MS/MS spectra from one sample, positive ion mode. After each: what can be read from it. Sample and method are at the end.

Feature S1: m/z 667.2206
strong (>30%): 667.2202 [precursor]
medium (5-30%): 581.2214 [C26H38NaO13+] 623.2303 [C28H40NaO14+]
weak (<5%): 287.1246 359.0963 [C13H20NaO10+] 375.0905 [C13H20NaO11+] 377.1067 [C13H22NaO11+] 491.1896 [C23H32NaO10+] 595.2342 624.2311
Interpretation: C29H40NaO16+; most likely C29H40O16 as [M+Na]+. No structure assigned. (p = 0.99). Energy setting: 27.5.

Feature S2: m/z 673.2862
strong (>30%): 293.0919 [C17H13N2O3+] 550.2182 [C29H32N3O8+] 551.2256 [C29H33N3O8+•]
medium (5-30%): 166.0863 [C9H12NO2+] 237.1019 [C15H13N2O+] 249.1021 [C16H13N2O+] 351.0974 [C19H15N2O5+] 446.1703 [C25H24N3O5+] 478.1964 [C26H28N3O6+] 641.2595 [C35H37N4O8+]
Interpretation: C36H41N4O9+; most likely C36H40N4O9 as [M+H]+. No structure assigned. Class: Tetrapyrroles and derivatives. (p = 0.98). Energy setting: 27.5.

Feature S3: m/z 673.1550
strong (>30%): 111.0443 [C6H7O2+] 123.0442 [C7H7O2+] 135.0440 [C8H7O2+] 139.0389 [C7H7O3+] 163.0389 [C9H7O3+] 181.0494 [C9H9O4+] 249.0544 [C16H9O3+] 295.0598 [C17H11O5+] 323.0546 [C18H11O6+]
medium (5-30%): 221.0594 [C15H9O2+]
Interpretation: C35H29O14+; most likely C35H28O14 as [M+H]+. No structure assigned. Class: 2-arylbenzofuran flavonoids. (p = 0.98). Energy setting: 27.5.
Chance of each structure for C35H28O14 [M+H]+: O=C(C=Cc1ccc(O)c2c1C(C(=O)OC=Cc1ccc(O)c(O)c1)C(c1ccc(O)c(O)c1)O2)OC(Cc1ccc(O)c(O)c1)C(=O)O (in silico) (10%) | none of these (90%)

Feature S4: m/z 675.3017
strong (>30%): 552.2335 [C29H34N3O8+]
medium (5-30%): 166.0862 [C9H12NO2+] 172.0389 [C10H6NO2+] 204.0653 [C11H10NO3+] 339.1334 [C19H19N2O4+] 355.1279 367.1284 [C20H19N2O5+] 520.2081 [C28H30N3O7+] 553.2355 611.2493 [C34H35N4O7+]
Interpretation: C36H43N4O9+; most likely C36H42N4O9 as [M+H]+. No structure assigned. Class: Tetrapyrroles and derivatives. (p = 0.97). Energy setting: 27.5.

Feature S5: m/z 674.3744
strong (>30%): 67.0550 [C5H7+] 81.0705 [C6H9+] 93.0704 [C7H9+] 269.1746 [C15H25O4+] 283.1537 [C15H23O5+] 477.2844 [C27H41O7+]
medium (5-30%): 79.0549 [C6H7+] 91.0547 [C7H7+] 107.0859 [C8H11+] 149.1325 [C11H17+]
Interpretation: C33H56NO13+; most likely C33H52O13 as [M+NH4]+. No structure assigned. (p = 0.96). Energy setting: 27.5.

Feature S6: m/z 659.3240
strong (>30%): 72.0815 [C4H10N+] 284.1602 [C13H22N3O4+] 413.2028
medium (5-30%): 55.0551 [C4H7+] 84.0450 [C4H6NO+] 143.1179 [C7H15N2O+] 148.0603 [C5H10NO4+] 185.0920 [C8H13N2O3+] 229.1178 [C10H17N2O4+] 256.1654 [C12H22N3O3+]
Interpretation: C28H47N6O12+; most likely C28H46N6O12 as [M+H]+. No structure assigned. Class: Carboxylic acids and derivatives. (p = 0.99). Energy setting: 27.5.
Chance of each structure for C28H46N6O12 [M+H]+: CC(=O)NC(C)C(=O)NC(C)C(=O)NC(C(=O)NC(CCC(=O)O)C(=O)NC(C(=O)NC(CCC(=O)O)C(=O)O)C(C)C)C(C)C (in silico) (12%) | none of these (88%)

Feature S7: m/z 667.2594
strong (>30%): 137.0597 [C8H9O2+] 161.0597 [C10H9O2+] 311.1275 [C19H19O4+] 343.1538 [C20H23O5+]
medium (5-30%): 105.0704 [C8H9+] 175.0755 [C11H11O2+] 261.0911 [C18H13O2+] 265.0859 [C17H13O3+] 293.1173 [C19H17O3+] 297.1125 [C18H17O4+]
Interpretation: Ion formula C32H43O15+; adduct and structure open. Class: 2-arylbenzofuran flavonoids. (p = 0.96). Energy setting: 27.5.

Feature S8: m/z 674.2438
strong (>30%): 121.0285 [C7H5O2+] 131.0491 [C9H7O+]
medium (5-30%): 81.0341 [C5H5O+] 95.0496 [C6H7O+] 97.0288 [C5H5O2+] 103.0546 [C8H7+] 139.0388 [C7H7O3+] 163.0753 [C10H11O2+] 265.0705 [C13H13O6+] 283.0809 [C13H15O7+]
Interpretation: C33H40NO14+; most likely C33H36O14 as [M+NH4]+. No structure assigned. Class: Lignan glycosides. (p = 0.99). Energy setting: 27.5.
Chance of each structure for C33H36O14 [M+NH4]+: COc1cc(C2OCC3C(c4ccc(OC5OC(COC(=O)c6ccc(O)cc6)C(O)C(O)C5O)c(OC)c4)OCC23O)ccc1O (in silico) (15%) | none of these (85%)

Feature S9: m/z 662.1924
strong (>30%): 137.0234 [C7H5O3+] 139.0389 [C7H7O3+] 155.0338 [C7H7O4+] 167.0338 [C8H7O4+]
medium (5-30%): 65.0393 [C5H5+] 93.0340 [C6H5O+] 111.0444 [C6H7O2+]
weak (<5%): 81.0340 85.0290 [C4H5O2+]
Interpretation: C27H36NO18+; most likely C27H32O18 as [M+NH4]+. No structure assigned. (p = 0.92). Energy setting: 27.5.

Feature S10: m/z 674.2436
strong (>30%): 121.0285 [C7H5O2+] 131.0491 [C9H7O+]
medium (5-30%): 81.0341 [C5H5O+] 95.0496 [C6H7O+] 97.0288 [C5H5O2+] 103.0546 [C8H7+] 139.0389 [C7H7O3+] 163.0753 [C10H11O2+] 265.0705 [C13H13O6+] 283.0810 [C13H15O7+]
Interpretation: C33H40NO14+; most likely C33H36O14 as [M+NH4]+. No structure assigned. Class: Lignan glycosides. (p = 0.99). Energy setting: 27.5.
Chance of each structure for C33H36O14 [M+NH4]+: COc1cc(C2OCC3C(c4ccc(OC5OC(COC(=O)c6ccc(O)cc6)C(O)C(O)C5O)c(OC)c4)OCC23O)ccc1O (in silico) (15%) | none of these (85%)

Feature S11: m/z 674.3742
strong (>30%): 81.0705 [C6H9+] 93.0703 [C7H9+] 269.1746 [C15H25O4+] 283.1538 [C15H23O5+] 477.2844 [C27H41O7+]
medium (5-30%): 67.0549 [C5H7+] 79.0548 [C6H7+] 107.0859 [C8H11+] 163.1114 [C11H15O+] 227.1281 [C12H19O4+]
Interpretation: C33H56NO13+; most likely C33H52O13 as [M+NH4]+. No structure assigned. (p = 0.96). Energy setting: 27.5.

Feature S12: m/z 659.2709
strong (>30%): 172.0392 [C10H6NO2+] 204.0654 [C11H10NO3+] 243.1126 [C14H15N2O2+] 285.1230 [C16H17N2O3+] 303.1336 [C16H19N2O4+]
medium (5-30%): 166.0861 [C9H12NO2+] 198.0913 [C13H12NO+] 215.1178 [C13H15N2O+] 325.1177 [C18H17N2O4+] 641.2586
Interpretation: C35H39N4O9+; most likely C35H38N4O9 as [M+H]+. No structure assigned. Class: Tetrapyrroles and derivatives. (p = 0.94). Energy setting: 27.5.
Chance of each structure for C35H38N4O9 [M+H]+: COC(=O)C1C(=O)c2c([nH]c(Cc3[nH]c(C=O)c(C)c3CCO)c2C)C1c1[nH]c(C=C2NC(=O)C(C3CO3)=C2C)c(C)c1CCC(=O)O (in silico) (10%) | none of these (90%)

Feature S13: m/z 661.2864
strong (>30%): 138.0913 [C8H12NO+] 166.0862 [C9H12NO2+] 172.0392 [C10H6NO2+] 204.0657 [C11H10NO3+] 506.1923 [C27H28N3O7+] 611.2491 [C34H35N4O7+]
medium (5-30%): 110.0968 [C7H12N+] 265.0974 [C16H13N2O2+] 293.0918 [C17H13N2O3+] 325.1180 [C18H17N2O4+]
Interpretation: C35H41N4O9+; most likely C35H40N4O9 as [M+H]+. No structure assigned. Class: Tetrapyrroles and derivatives. (p = 0.97). Energy setting: 27.5.

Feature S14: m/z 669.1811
strong (>30%): 147.0440 [C9H7O2+]
medium (5-30%): 91.0548 [C7H7+] 119.0494 [C8H7O+] 137.0597 [C8H9O2+] 163.0390 [C9H7O3+]
weak (<5%): 81.0341 165.0547 [C9H9O3+] 291.0863 [C15H15O6+]
Interpretation: Formula C33H32O15 ([M+H]+), rings plus double bonds: 18. No structure assigned. Energy setting: 27.5.

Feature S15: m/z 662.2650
strong (>30%): 229.1222 [C15H17O2+] 247.1328 [C15H19O3+] 265.1432 [C15H21O4+]
medium (5-30%): 69.0342 [C4H5O+] 85.0289 [C4H5O2+] 97.0289 [C5H5O2+] 109.0287 [C6H5O2+] 109.1015 [C8H13+] 127.0390 [C6H7O3+] 191.0700 [C11H11O3+]
Interpretation: C29H44NO16+; most likely C29H40O16 as [M+NH4]+. No structure assigned. (p = 0.97). Energy setting: 27.5.

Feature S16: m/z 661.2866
strong (>30%): 138.0912 [C8H12NO+] 166.0863 [C9H12NO2+] 172.0392 [C10H6NO2+] 204.0654 [C11H10NO3+] 357.1442 [C19H21N2O5+] 506.1918 [C27H28N3O7+]
medium (5-30%): 110.0967 [C7H12N+] 120.0810 [C8H10N+] 341.1130 [C18H17N2O5+] 538.2178 [C28H32N3O8+]
Interpretation: C35H41N4O9+; most likely C35H40N4O9 as [M+H]+. No structure assigned. Class: Tetrapyrroles and derivatives. (p = 0.99). Energy setting: 27.5.

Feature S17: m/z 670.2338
strong (>30%): 103.0546 [C8H7+] 131.0492 [C9H7O+] 163.0753 [C10H11O2+]
medium (5-30%): 85.0290 [C4H5O2+] 127.0391 [C6H7O3+] 233.0807 [C13H13O4+]
weak (<5%): 69.0343 [C4H5O+] 81.0342 [C5H5O+] 109.0288 [C6H5O2+] 263.0916 [C14H15O5+]
Interpretation: C30H40NO16+; most likely C30H36O16 as [M+NH4]+. No structure assigned. (p = 0.98). Energy setting: 27.5.

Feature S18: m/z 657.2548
strong (>30%): 625.2286 [C34H33N4O8+]
medium (5-30%): 152.0706 [C8H10NO2+] 172.0391 [C10H6NO2+] 204.0654 [C11H10NO3+] 269.1281 [C16H17N2O2+] 271.1076 [C15H15N2O3+] 399.1570 [C24H21N3O3+•] 416.1600 [C24H22N3O4+] 458.1697 [C23H26N2O8+•] 583.2179 [C32H31N4O7+]
Interpretation: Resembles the [M+H]+ spectrum of Ep-PxB-6 (C=CC1=C(C)C(=Cc2[nH]c(C3c4[nH]c(Cc5[nH]c(C=O)c(C)c5CCO)c(C)c4C(=O)C3C(=O)OC)c(CCC(=O)O)c2C)NC1=O, m/z 643.2762); the precursor differs by +O -H2. Formula C35H36N4O9, [M+H]+. Suggests CH2 oxidized to a carbonyl. The link is tentative. Energy setting: 27.5.

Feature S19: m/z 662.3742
strong (>30%): 67.0550 [C5H7+] 79.0549 [C6H7+] 81.0341 [C5H5O+] 91.0547 [C7H7+] 93.0703 [C7H9+] 135.1168 [C10H15+] 211.1328 [C12H19O3+] 255.1589 [C14H23O4+] 447.2736 465.2843 [C26H41O7+]
Interpretation: C32H56NO13+; most likely C32H52O13 as [M+NH4]+. No structure assigned. (p = 0.93). Energy setting: 27.5.

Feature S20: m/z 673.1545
strong (>30%): 163.0389 [C9H7O3+]
medium (5-30%): 89.0390 [C7H5+] 111.0442 [C6H7O2+] 117.0337 [C8H5O+] 123.0442 [C7H7O2+] 135.0440 [C8H7O2+] 139.0387 [C7H7O3+] 145.0280 [C9H5O2+] 295.0601 [C17H11O5+] 313.0708 [C17H13O6+]
Interpretation: C35H29O14+; most likely C35H28O14 as [M+H]+. No structure assigned. (p = 0.90). Energy setting: 27.5.
